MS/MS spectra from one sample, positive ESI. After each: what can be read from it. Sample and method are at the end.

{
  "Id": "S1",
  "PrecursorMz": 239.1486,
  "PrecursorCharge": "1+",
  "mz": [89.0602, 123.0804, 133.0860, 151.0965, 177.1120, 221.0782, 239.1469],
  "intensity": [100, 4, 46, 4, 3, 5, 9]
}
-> Composition C10H23O6+; not identified further. Class: Organooxygen compounds. May be an in-source fragment. (p = 1.00). Retention time: 1.7 min.
Annotated peaks: 89.0602 C4H9O2+; 133.0860 C6H13O3+; 151.0965 C6H15O4+ (C4H8O2 lost); 239.1469 C10H23O6+ precursor

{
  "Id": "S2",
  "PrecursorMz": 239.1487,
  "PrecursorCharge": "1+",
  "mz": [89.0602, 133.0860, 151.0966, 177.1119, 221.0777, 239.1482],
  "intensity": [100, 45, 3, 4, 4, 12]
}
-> Composition C10H23O6+; not identified further. May be an in-source fragment. (p = 1.00). Retention time: 1.7 min.
Annotated peaks: 89.0602 C4H9O2+; 133.0860 C6H13O3+; 177.1119 C8H17O4+ (C2H6O2 lost); 239.1482 C10H23O6+ precursor

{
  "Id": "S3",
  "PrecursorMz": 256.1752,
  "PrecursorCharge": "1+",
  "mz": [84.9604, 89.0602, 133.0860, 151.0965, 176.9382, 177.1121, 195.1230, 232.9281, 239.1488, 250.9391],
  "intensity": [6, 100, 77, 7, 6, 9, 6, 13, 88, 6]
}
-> Best structure, with high confidence: pentaethylene glycol, OCCOCCOCCOCCOCCO (C10H22O6, [M+NH4]+). Class: Organooxygen compounds. (p = 0.90). Retention time: 1.8 min.
Annotated peaks: 89.0602 C4H9O2+; 133.0860 C6H13O3+; 151.0965 C6H15O4+; 177.1121 C8H17O4+ (C2H9NO2 lost); 195.1230 C8H19O5+ (C2H7NO lost); 239.1488 C10H23O6+ (NH3 lost)
Chance of each structure for C10H22O6 [M+NH4]+: pentaethylene glycol, OCCOCCOCCOCCOCCO (0.90); other (0.10)

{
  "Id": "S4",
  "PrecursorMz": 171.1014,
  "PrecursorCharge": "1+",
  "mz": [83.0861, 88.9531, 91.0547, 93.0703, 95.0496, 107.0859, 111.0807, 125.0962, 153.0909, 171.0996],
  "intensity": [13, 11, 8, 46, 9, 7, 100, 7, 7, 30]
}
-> C9H15O3+; most likely C9H14O3 as [M+H]+. No structure assigned. (p = 0.87). Retention time: 1.8 min.
Annotated peaks: 83.0861 C6H11+ (C3H4O3 lost); 91.0547 C7H7+ (C2H8O3 lost); 93.0703 C7H9+ (C2H6O3 lost); 95.0496 C6H7O+ (C3H8O2 lost); 107.0859 C8H11+ (CH2O2 + H2O lost); 111.0807 C7H11O+ (C2H4O2 lost); 125.0962 C8H13O+ (CH2O2 lost); 153.0909 C9H13O2+ (H2O lost)

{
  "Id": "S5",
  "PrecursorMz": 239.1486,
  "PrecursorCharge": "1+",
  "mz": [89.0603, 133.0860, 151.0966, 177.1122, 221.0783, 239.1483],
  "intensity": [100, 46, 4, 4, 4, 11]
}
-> Composition C10H23O6+; not identified further. May be an in-source fragment. (p = 1.00). Retention time: 1.8 min.
Annotated peaks: 89.0603 C4H9O2+; 133.0860 C6H13O3+; 239.1483 C10H23O6+ precursor

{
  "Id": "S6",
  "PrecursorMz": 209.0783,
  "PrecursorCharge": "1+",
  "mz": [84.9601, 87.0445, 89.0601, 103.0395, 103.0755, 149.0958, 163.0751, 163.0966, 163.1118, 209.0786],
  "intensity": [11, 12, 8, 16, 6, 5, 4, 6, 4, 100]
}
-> C9H14NaO4+; most likely C9H14O4 as [M+Na]+. No structure assigned. This ion alone may not settle the call. (p = 0.91). Retention time: 1.9 min.
Annotated peaks: 87.0445 C4H7O2+; 89.0601 C4H9O2+; 103.0395 C4H7O3+; 103.0755 C5H11O2+; 209.0786 C9H14NaO4+ precursor

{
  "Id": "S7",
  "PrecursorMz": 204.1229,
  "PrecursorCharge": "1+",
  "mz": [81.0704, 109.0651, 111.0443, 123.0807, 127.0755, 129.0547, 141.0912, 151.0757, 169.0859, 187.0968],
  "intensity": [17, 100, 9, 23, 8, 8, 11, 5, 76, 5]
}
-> Composition C9H18NO4+; not identified further. Class: Lactones. (p = 1.00). Retention time: 1.9 min.
Annotated peaks: 81.0704 C6H9+; 109.0651 C7H9O+ (C2H9NO3 lost); 111.0443 C6H7O2+ (C3H11NO2 lost); 127.0755 C7H11O2+ (C2H7NO2 lost); 129.0547 C6H9O3+ (C3H9NO lost); 141.0912 C8H13O2+ (CH5NO2 lost); 151.0757 C9H11O2+ (2 H2O + NH3 lost); 169.0859 C9H13O3+ (H2O + NH3 lost); 187.0968 C9H15O4+ (NH3 lost)

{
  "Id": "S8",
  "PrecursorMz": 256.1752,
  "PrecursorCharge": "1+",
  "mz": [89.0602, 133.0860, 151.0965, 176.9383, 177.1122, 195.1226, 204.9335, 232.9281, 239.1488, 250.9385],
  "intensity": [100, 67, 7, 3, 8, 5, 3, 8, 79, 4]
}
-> Best structure, with high confidence: pentaethylene glycol, OCCOCCOCCOCCOCCO (C10H22O6, [M+NH4]+). (p = 0.91). Retention time: 1.9 min.
Annotated peaks: 89.0602 C4H9O2+; 133.0860 C6H13O3+; 151.0965 C6H15O4+; 177.1122 C8H17O4+ (C2H9NO2 lost); 195.1226 C8H19O5+ (C2H7NO lost); 239.1488 C10H23O6+ (NH3 lost)
Chance of each structure for C10H22O6 [M+NH4]+: pentaethylene glycol, OCCOCCOCCOCCOCCO (0.91); other (0.09)

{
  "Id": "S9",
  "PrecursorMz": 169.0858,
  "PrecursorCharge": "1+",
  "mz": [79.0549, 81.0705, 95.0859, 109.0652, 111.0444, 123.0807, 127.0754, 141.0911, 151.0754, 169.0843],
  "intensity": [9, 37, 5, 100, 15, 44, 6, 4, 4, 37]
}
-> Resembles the [M+H-H2O]+ spectrum of 3-hydroxy-4,6-nonadienoic acid (CCC=CC=CC(O)CC(=O)O, m/z 153.0910); the precursor differs by +O. Ion formula C9H13O3+. The scaffold is a hypothesis. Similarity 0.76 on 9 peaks. May be an in-source fragment of S7. Retention time: 1.9 min.
Annotated peaks: 79.0549 C6H7+ (C3H6O3 lost); 81.0705 C6H9+ (C3H4O3 lost); 109.0652 C7H9O+ (C2H4O2 lost); 111.0444 C6H7O2+ (C3H6O lost); 127.0754 C7H11O2+ (C2H2O lost); 151.0754 C9H11O2+ (H2O lost)

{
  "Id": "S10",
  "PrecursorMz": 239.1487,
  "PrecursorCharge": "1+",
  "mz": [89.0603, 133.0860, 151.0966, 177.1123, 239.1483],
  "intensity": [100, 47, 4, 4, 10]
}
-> Composition C10H23O6+; not identified further. May be an in-source fragment. (p = 1.00). Retention time: 1.9 min.
Annotated peaks: 89.0603 C4H9O2+; 133.0860 C6H13O3+; 151.0966 C6H15O4+ (C4H8O2 lost); 177.1123 C8H17O4+ (C2H6O2 lost); 239.1483 C10H23O6+ precursor

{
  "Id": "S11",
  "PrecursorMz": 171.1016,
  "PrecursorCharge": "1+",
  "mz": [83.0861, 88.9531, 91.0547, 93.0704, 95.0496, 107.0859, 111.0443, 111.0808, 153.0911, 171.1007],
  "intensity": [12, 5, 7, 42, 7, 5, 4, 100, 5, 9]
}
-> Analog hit: Godecke | O=C1CC2(CCCCC2)CO1 | [M+H]+ | delta +15.9949 | +O. Formula C9H14O3, [M+H]+. The formula is firmer than the structure. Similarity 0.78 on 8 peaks. Retention time: 1.9 min.
Annotated peaks: 91.0547 C7H7+ (C2H8O3 lost); 93.0704 C7H9+ (C2H6O3 lost); 95.0496 C6H7O+ (C3H8O2 lost); 111.0808 C7H11O+ (C2H4O2 lost); 171.1007 C9H15O3+ precursor

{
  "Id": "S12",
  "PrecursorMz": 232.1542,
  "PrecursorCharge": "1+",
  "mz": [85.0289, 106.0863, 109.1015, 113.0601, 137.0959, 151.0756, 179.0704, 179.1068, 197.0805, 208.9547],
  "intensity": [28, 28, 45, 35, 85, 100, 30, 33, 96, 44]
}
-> Composition C11H22NO4+; not identified further. (p = 1.00). Retention time: 2.0 min.
Annotated peaks: 85.0289 C4H5O2+; 109.1015 C8H13+; 113.0601 C6H9O2+; 151.0756 C9H11O2+ (C2H11NO2 lost); 179.1068 C11H15O2+ (2 H2O + NH3 lost)

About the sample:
Acquired on: Q Exactive
Sample: run type: blank; method: positive mode
Title: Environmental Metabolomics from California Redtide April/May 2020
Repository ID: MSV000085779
